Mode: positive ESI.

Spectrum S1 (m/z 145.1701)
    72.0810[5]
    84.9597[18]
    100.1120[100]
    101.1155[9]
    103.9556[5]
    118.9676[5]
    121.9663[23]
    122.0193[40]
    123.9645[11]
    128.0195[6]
Ion C8H21N2+, likely [M+H]+ of C8H20N2; structure open. Likely class: Organonitrogen compounds. It comes off at 0.1 min.

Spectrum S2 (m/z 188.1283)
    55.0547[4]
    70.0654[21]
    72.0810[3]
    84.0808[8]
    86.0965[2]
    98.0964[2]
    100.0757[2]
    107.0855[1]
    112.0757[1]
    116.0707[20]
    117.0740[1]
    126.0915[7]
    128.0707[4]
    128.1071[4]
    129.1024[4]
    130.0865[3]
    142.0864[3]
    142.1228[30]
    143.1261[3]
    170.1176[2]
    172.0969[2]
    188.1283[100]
Ion C9H18NO3+, likely [M+H]+ of C9H17NO3; structure open. It comes off at 0.3 min.

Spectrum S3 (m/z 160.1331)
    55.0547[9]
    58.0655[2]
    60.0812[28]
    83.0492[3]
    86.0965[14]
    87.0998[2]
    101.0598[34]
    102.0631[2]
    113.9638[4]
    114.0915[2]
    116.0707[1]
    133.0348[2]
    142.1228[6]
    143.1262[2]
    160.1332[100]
The ion is C8H18NO2+. It comes off at 0.3 min.

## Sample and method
Organism: Homo sapiens
MS platform: Q Exactive
Material: stool
Method: positive mode, Q Exactive
Clinical group: schizophrenia
Study: Schizophrenia and aging study
